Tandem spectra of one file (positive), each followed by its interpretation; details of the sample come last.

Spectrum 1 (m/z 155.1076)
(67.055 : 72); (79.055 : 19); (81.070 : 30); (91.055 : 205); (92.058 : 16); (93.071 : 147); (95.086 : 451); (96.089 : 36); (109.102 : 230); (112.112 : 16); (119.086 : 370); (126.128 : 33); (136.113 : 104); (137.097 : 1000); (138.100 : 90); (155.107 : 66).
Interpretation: Ion C9H15O2+, likely [M+H]+ of C9H14O2; structure open. Likely class: Lactones. Estimated probability 0.95.
Peaks:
155.107: precursor
137.097: C9H13O+ (loss of H2O)
119.086: C9H11+ (loss of 2 H2O)
109.102: C8H13+ (loss of CH2O2)
95.086: C7H11+ (loss of C2H4O2)
93.071: C7H9+ (loss of C2H6O2)
91.055: C7H7+ (loss of C2H8O2)
67.055: C5H7+ (loss of C4H8O2)
Chance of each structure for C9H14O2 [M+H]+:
Octahydrocoumarin, trans-(-)-, O=C1CCC2CCCCC2O1 33%
5-pent-1-enyloxolan-2-one, CCCC=CC1CCC(=O)O1 18%
5-(3-methylbut-1-enyl)oxolan-2-one, CC(C)C=CC1CCC(=O)O1 5%
5-(2,2-dimethylcyclopropyl)oxolan-2-one, CC1(C)CC1C1CCC(=O)O1 3%
not listed 41%

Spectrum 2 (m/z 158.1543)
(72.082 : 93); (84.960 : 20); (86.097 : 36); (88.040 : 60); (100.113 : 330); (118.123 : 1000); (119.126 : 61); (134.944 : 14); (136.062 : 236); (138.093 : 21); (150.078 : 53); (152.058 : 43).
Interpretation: Ion C9H20NO+, likely [M+H]+ of C9H19NO; structure open. Estimated probability 0.92.
Peaks:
118.123: C6H16NO+ (loss of C3H4)
100.113: C6H14N+ (loss of C3H6O)
72.082: C4H10N+ (loss of C5H10O)

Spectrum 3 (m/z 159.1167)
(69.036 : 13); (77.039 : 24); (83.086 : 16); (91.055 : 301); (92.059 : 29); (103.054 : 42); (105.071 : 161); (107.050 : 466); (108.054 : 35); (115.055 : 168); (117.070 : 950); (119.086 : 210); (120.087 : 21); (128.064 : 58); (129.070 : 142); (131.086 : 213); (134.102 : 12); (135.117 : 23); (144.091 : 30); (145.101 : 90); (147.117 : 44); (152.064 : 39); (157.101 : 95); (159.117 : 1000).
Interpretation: Composition C12H15+; not identified further. Estimated probability 0.96.
Peaks:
159.117: precursor
145.101: C11H13+ (loss of CH2)
131.086: C10H11+ (loss of C2H4)
129.070: C10H9+ (loss of C2H6)
119.086: C9H11+ (loss of C3H4)
117.070: C9H9+ (loss of C3H6)
115.055: C9H7+ (loss of C3H8)
105.071: C8H9+ (loss of C4H6)
103.054: C8H7+ (loss of C4H8)
91.055: C7H7+ (loss of C5H8)

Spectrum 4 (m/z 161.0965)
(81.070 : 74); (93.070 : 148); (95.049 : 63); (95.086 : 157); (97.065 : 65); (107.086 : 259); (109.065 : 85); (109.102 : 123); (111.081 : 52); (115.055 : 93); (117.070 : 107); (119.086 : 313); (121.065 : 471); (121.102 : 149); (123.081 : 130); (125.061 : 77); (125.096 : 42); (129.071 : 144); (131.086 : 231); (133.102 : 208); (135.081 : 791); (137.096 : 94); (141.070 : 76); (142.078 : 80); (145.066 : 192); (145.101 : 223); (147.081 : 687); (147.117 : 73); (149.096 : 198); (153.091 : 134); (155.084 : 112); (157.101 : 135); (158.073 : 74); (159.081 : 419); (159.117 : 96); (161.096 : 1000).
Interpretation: Composition C11H13O+; not identified further. Estimated probability 1.00.
Peaks:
161.096: precursor
147.081: C10H11O+ (loss of CH2)
145.066: C10H9O+ (loss of CH4)
142.078: C11H10+•
135.081: C9H11O+ (loss of C2H2)
133.102: C10H13+ (loss of CO)
131.086: C10H11+ (loss of CH2O)
129.071: C10H9+ (loss of CH4O)
123.081: C8H11O+ (loss of C3H2)
121.065: C8H9O+ (loss of C3H4)
119.086: C9H11+ (loss of C2H2O)
117.070: C9H9+ (loss of C2H4O)
115.055: C9H7+ (loss of C2H6O)
111.081: C7H11O+ (loss of C4H2)
109.065: C7H9O+ (loss of C4H4)
107.086: C8H11+ (loss of C3H2O)
97.065: C6H9O+ (loss of C5H4)
95.086: C7H11+ (loss of C4H2O)
95.049: C6H7O+ (loss of C5H6)
93.070: C7H9+ (loss of C4H4O)
81.070: C6H9+ (loss of C5H4O)
Chance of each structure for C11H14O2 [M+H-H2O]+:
4-(4-Methoxyphenyl)-2-butanone, COc1ccc(CCC(C)=O)cc1 24%
CC12CCC(=O)C=C1CCCC2=O 8%
not listed 68%

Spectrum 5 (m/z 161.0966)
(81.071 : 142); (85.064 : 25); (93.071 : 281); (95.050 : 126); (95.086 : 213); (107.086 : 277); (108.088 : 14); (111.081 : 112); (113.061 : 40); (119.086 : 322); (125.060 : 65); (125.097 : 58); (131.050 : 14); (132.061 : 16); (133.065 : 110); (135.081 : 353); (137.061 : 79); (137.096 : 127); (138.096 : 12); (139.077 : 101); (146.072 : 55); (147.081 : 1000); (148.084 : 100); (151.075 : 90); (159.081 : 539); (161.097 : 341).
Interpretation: Composition C11H13O+; not identified further. Estimated probability 1.00.
Peaks:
161.097: precursor
147.081: C10H11O+ (loss of CH2)
135.081: C9H11O+ (loss of C2H2)
133.065: C9H9O+ (loss of C2H4)
119.086: C9H11+ (loss of C2H2O)
111.081: C7H11O+ (loss of C4H2)
107.086: C8H11+ (loss of C3H2O)
95.086: C7H11+ (loss of C4H2O)
95.050: C6H7O+ (loss of C5H6)
93.071: C7H9+ (loss of C4H4O)
81.071: C6H9+ (loss of C5H4O)

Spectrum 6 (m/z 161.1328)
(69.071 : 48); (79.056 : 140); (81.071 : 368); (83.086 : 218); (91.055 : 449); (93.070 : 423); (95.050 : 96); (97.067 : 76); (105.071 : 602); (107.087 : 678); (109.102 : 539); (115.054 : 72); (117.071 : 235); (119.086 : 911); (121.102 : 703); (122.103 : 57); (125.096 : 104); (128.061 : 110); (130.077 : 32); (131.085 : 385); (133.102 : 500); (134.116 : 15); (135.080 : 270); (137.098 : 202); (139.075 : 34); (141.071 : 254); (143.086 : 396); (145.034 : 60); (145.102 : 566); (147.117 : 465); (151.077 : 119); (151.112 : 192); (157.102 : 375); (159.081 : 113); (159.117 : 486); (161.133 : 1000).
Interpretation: Composition C12H17+; not identified further. Estimated probability 0.96.
Peaks:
161.133: precursor
147.117: C11H15+ (loss of CH2)
145.102: C11H13+ (loss of CH4)
133.102: C10H13+ (loss of C2H4)
131.085: C10H11+ (loss of C2H6)
121.102: C9H13+ (loss of C3H4)
119.086: C9H11+ (loss of C3H6)
117.071: C9H9+ (loss of C3H8)
109.102: C8H13+ (loss of C4H4)
107.087: C8H11+ (loss of C4H6)
93.070: C7H9+ (loss of C5H8)
91.055: C7H7+ (loss of C5H10)
83.086: C6H11+ (loss of C6H6)
81.071: C6H9+ (loss of C6H8)

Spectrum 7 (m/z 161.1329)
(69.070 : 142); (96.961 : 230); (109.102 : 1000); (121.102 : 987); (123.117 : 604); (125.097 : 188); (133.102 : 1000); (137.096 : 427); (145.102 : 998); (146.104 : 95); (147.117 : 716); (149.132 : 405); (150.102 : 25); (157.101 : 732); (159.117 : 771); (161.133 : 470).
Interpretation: Composition C12H17+; not identified further. Estimated probability 0.93.
Peaks:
161.133: precursor
147.117: C11H15+ (loss of CH2)
145.102: C11H13+ (loss of CH4)
133.102: C10H13+ (loss of C2H4)
123.117: C9H15+ (loss of C3H2)
121.102: C9H13+ (loss of C3H4)
109.102: C8H13+ (loss of C4H4)
69.070: C5H9+ (loss of C7H8)

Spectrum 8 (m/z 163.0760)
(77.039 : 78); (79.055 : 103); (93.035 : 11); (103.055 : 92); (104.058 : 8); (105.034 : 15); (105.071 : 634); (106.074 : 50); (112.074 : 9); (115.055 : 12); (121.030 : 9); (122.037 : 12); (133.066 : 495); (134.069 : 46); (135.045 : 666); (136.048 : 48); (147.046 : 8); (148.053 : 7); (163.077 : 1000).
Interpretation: Composition C10H11O2+; not identified further. Likely class: Benzodioxoles. Estimated probability 1.00.
Peaks:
163.077: precursor
135.045: C8H7O2+ (loss of C2H4)
133.066: C9H9O+ (loss of CH2O)
105.071: C8H9+ (loss of C2H2O2)
103.055: C8H7+ (loss of C2H4O2)
79.055: C6H7+ (loss of C4H4O2)
77.039: C6H5+ (loss of C4H6O2)

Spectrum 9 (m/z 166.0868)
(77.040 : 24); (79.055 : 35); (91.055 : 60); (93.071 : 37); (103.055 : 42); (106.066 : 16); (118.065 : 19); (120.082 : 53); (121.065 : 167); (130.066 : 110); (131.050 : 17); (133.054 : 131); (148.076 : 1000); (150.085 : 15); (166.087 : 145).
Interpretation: Ion C9H12NO2+, likely [M+H]+ of C9H11NO2; structure open. Estimated probability 0.88.
Peaks:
166.087: precursor
148.076: C9H10NO+ (loss of H2O)
130.066: C9H8N+ (loss of 2 H2O)
121.065: C8H9O+ (loss of CH3NO)
120.082: C8H10N+ (loss of CH2O2)
103.055: C8H7+ (loss of CH5NO2)
91.055: C7H7+ (loss of C2H5NO2)

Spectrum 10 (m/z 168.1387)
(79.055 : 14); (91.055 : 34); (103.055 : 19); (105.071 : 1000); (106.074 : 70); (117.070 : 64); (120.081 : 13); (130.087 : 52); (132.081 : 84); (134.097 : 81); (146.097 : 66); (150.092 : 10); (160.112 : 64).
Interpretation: Composition C10H18NO+; not identified further. Estimated probability 0.99.
Peaks:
134.097: C9H12N+ (loss of CH6O)
105.071: C8H9+ (loss of C2H9NO)

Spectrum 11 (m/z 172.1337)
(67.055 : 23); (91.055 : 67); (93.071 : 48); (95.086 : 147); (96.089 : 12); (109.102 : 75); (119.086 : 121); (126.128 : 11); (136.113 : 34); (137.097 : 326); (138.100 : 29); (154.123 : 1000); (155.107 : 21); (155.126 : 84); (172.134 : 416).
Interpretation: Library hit: gabapentin; C9H17NO2; [M+H]+; C1CCCC(CN)(CC(=O)O)C1.
Peaks:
172.134: precursor
155.107: C9H15O2+ (loss of NH3)
154.123: C9H16NO+ (loss of H2O)
137.097: C9H13O+ (loss of H2O + NH3)
136.113: C9H14N+ (loss of 2 H2O)
126.128: C8H16N+ (loss of CH2O2)
119.086: C9H11+ (loss of 2 H2O + NH3)
109.102: C8H13+ (loss of CH5NO2)
95.086: C7H11+ (loss of C2H7NO2)
93.071: C7H9+ (loss of C2H9NO2)
91.055: C7H7+ (loss of C2H11NO2)

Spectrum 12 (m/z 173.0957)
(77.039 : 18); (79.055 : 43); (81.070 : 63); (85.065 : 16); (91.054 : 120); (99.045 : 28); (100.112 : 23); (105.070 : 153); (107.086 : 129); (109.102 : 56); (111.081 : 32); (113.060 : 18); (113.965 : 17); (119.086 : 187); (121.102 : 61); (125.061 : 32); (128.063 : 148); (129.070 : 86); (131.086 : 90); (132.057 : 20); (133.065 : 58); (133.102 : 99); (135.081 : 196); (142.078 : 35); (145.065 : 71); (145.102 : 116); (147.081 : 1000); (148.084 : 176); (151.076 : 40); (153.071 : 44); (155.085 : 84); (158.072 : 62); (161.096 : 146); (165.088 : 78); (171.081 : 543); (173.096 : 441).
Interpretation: Best ion formula, uncertain: C12H13O+. Estimated probability 0.59.
Peaks:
173.096: precursor
147.081: C10H11O+ (loss of C2H2)
145.102: C11H13+ (loss of CO)
145.065: C10H9O+ (loss of C2H4)
135.081: C9H11O+ (loss of C3H2)
133.065: C9H9O+ (loss of C3H4)
131.086: C10H11+ (loss of C2H2O)
129.070: C10H9+ (loss of C2H4O)
128.063: C10H8+•
119.086: C9H11+ (loss of C3H2O)
107.086: C8H11+ (loss of C4H2O)
105.070: C8H9+ (loss of C4H4O)
91.054: C7H7+ (loss of C5H6O)
81.070: C6H9+ (loss of C6H4O)
79.055: C6H7+ (loss of C6H6O)
